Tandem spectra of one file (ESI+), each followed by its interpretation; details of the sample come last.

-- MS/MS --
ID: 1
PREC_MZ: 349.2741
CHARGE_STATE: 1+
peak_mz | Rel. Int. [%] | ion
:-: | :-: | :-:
79.054 | 22 | C6H7+
81.070 | 27 | C6H9+
91.054 | 20 | C7H7+
93.070 | 35 | C7H9+
95.086 | 24 | C7H11+
105.070 | 25 | C8H9+
107.086 | 28 | C8H11+
109.101 | 17 | C8H13+
119.086 | 32 | C9H11+
121.101 | 21 | C9H13+
131.086 | 16 | C10H11+
133.101 | 22 | C10H13+
145.101 | 17 | C11H13+
147.117 | 19 | C11H15+
151.112 | 18 | C10H15O+
163.112 | 20 | C11H15O+
229.195 | 15 | C17H25+
239.180 | 28 | 
257.190 | 32 | 
275.201 | 100 | C18H27O2+
303.231 | 15 | 
349.274 | 96 | C22H37O3+ (precursor)
Call: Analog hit: FA 18:2;O3 | [M+H-2H2O]+ | delta +56.0626 | +C4H8. Ion formula C22H37O3+. Likely change: C4H8 more (longer chain). Treat the relationship as a lead only. Retention 12.0 min.

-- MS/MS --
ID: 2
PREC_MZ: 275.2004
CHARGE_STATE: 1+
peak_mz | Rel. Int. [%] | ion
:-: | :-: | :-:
79.055 | 23 | C6H7+
81.070 | 18 | C6H9+
91.054 | 26 | C7H7+
93.070 | 19 | C7H9+
95.086 | 13 | C7H11+
105.070 | 40 | C8H9+
107.049 | 12 | C7H7O+
107.086 | 23 | C8H11+
109.101 | 11 | C8H13+
117.070 | 10 | C9H9+
119.086 | 32 | C9H11+
121.101 | 10 | C9H13+
131.086 | 14 | C10H11+
133.101 | 31 | C10H13+
145.101 | 15 | C11H13+
147.117 | 26 | C11H15+
149.096 | 33 | C10H13O+
159.117 | 12 | C12H15+
161.133 | 8 | C12H17+
229.195 | 7 | C17H25+
257.190 | 14 | C18H25O+
275.201 | 100 | C18H27O2+ (precursor)
Call: Composition C18H27O2+; not identified further. (p = 1.00). Retention 12.1 min.

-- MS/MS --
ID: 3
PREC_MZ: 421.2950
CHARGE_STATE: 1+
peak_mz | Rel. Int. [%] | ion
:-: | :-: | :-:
79.055 | 4 | C6H7+
81.070 | 8 | C6H9+
93.070 | 7 | C7H9+
95.086 | 6 | C7H11+
97.065 | 5 | C6H9O+
105.070 | 5 | C8H9+
107.086 | 9 | C8H11+
109.065 | 9 | C7H9O+
119.086 | 5 | C9H11+
121.101 | 4 | C9H13+
123.081 | 6 | C8H11O+
133.101 | 5 | C10H13+
135.081 | 68 | C9H11O+
135.117 | 4 | C10H15+
149.096 | 6 | C10H13O+
161.097 | 6 | C11H13O+
177.128 | 33 | C12H17O+
191.143 | 4 | C13H19O+
301.253 | 4 | C21H33O+
329.248 | 28 | C22H33O2+
347.259 | 11 | C22H35O3+
421.296 | 100 | C25H41O5+ (precursor)
Call: Composition C25H41O5+; not identified further. (p = 0.92). Retention 12.1 min.

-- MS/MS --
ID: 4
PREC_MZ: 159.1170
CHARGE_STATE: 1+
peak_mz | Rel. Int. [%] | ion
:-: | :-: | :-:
79.055 | 4 | C6H7+
81.070 | 4 | C6H9+
91.054 | 12 | C7H7+
93.070 | 2 | 
105.070 | 13 | C8H9+
115.054 | 2 | 
117.070 | 40 | C9H9+
119.086 | 2 | 
129.070 | 4 | C10H9+
130.078 | 4 | 
131.086 | 55 | C10H11+
144.057 | 1 | 
144.094 | 5 | 
157.102 | 3 | 
159.117 | 100 | C12H15+ (precursor)
Call: Composition C12H15+; not identified further. (p = 1.00). Retention 12.1 min.

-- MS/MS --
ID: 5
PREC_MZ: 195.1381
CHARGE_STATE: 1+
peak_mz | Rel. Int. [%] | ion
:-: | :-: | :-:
79.055 | 38 | C6H7+
81.034 | 10 | C5H5O+
81.070 | 100 | C6H9+
83.049 | 11 | C5H7O+
83.086 | 11 | C6H11+
91.054 | 29 | C7H7+
93.070 | 68 | C7H9+
95.049 | 9 | C6H7O+
95.086 | 35 | C7H11+
97.065 | 15 | C6H9O+
105.070 | 11 | C8H9+
107.086 | 34 | C8H11+
111.081 | 7 | C7H11O+
117.070 | 13 | C9H9+
121.101 | 15 | C9H13+
131.086 | 14 | C10H11+
133.101 | 22 | C10H13+
135.117 | 33 | C10H15+
149.133 | 27 | C11H17+
159.117 | 22 | C12H15+
177.128 | 16 | C12H17O+
195.138 | 21 | C12H19O2+ (precursor)
Call: Composition C12H19O2+; not identified further. May be an in-source fragment. (p = 1.00). Retention 12.1 min.

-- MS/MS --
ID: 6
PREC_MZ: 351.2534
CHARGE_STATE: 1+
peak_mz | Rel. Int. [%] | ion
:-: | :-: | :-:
79.055 | 15 | C6H7+
81.070 | 18 | C6H9+
83.086 | 14 | C6H11+
91.054 | 9 | C7H7+
93.070 | 21 | C7H9+
95.049 | 10 | C6H7O+
95.086 | 29 | C7H11+
97.065 | 12 | C6H9O+
97.101 | 33 | C7H13+
105.070 | 18 | C8H9+
107.086 | 20 | C8H11+
123.081 | 100 | C8H11O+
125.096 | 34 | C8H13O+
135.081 | 11 | C9H11O+
137.096 | 96 | C9H13O+
151.112 | 94 | C10H15O+
165.091 | 72 | C10H13O2+
203.128 | 15 | C10H19O4+
273.185 | 31 | C18H25O2+
291.196 | 36 | C18H27O3+
305.211 | 11 | C19H29O3+
351.253 | 59 | C21H35O4+ (precursor)
Call: Likely formula C21H34O4 ([M+H]+, ion C21H35O4+). (p = 0.82). Retention 12.1 min.

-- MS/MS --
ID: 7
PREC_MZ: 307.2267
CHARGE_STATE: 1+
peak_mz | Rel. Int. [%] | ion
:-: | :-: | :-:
79.055 | 41 | C6H7+
81.070 | 65 | C6H9+
83.086 | 18 | C6H11+
91.054 | 36 | C7H7+
93.070 | 44 | C7H9+
95.049 | 20 | C6H7O+
95.086 | 37 | C7H11+
97.101 | 20 | C7H13+
105.070 | 40 | C8H9+
107.086 | 56 | C8H11+
109.101 | 28 | C8H13+
119.086 | 44 | C9H11+
121.101 | 26 | C9H13+
131.086 | 24 | C10H11+
133.101 | 45 | C10H13+
135.080 | 24 | C9H11O+
145.101 | 24 | C11H13+
147.117 | 26 | C11H15+
149.096 | 21 | C10H13O+
275.201 | 100 | C18H27O2+
289.180 | 38 | 
307.226 | 42 | C19H31O3+ (precursor)
Call: Composition C19H31O3+; not identified further. (p = 1.00). Retention 12.1 min.

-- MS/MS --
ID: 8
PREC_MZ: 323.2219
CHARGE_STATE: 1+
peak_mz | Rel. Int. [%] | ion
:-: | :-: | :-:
79.055 | 32 | C6H7+
81.070 | 57 | C6H9+
83.049 | 16 | C5H7O+
83.086 | 16 | C6H11+
93.070 | 31 | C7H9+
95.086 | 22 | C7H11+
97.101 | 31 | C7H13+
105.070 | 19 | C8H9+
107.086 | 32 | C8H11+
111.044 | 100 | C6H7O2+
119.086 | 27 | C9H11+
121.101 | 15 | C9H13+
123.081 | 32 | C8H11O+
125.096 | 30 | C8H13O+
135.117 | 16 | C10H15+
137.096 | 16 | C9H13O+
145.101 | 18 | C11H13+
163.112 | 27 | C11H15O+
181.123 | 18 | C11H17O2+
273.185 | 28 | 
277.209 | 17 | 
291.195 | 78 | 
Call: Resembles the [M+H-H2O]+ spectrum of FA 18:3;O2 (m/z 293.2111); the precursor differs by +CH2O. That gives C19H31O4+. The formula is firmer than the structure. Retention 12.0 min.

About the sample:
Organism listed for the study: Solanum lycopersicum
Instrument: Q Exactive
Extract: methanol-water (1:1)
Method: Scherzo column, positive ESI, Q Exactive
Material: soil
Dataset: Tomato Endophyte Positive Mode
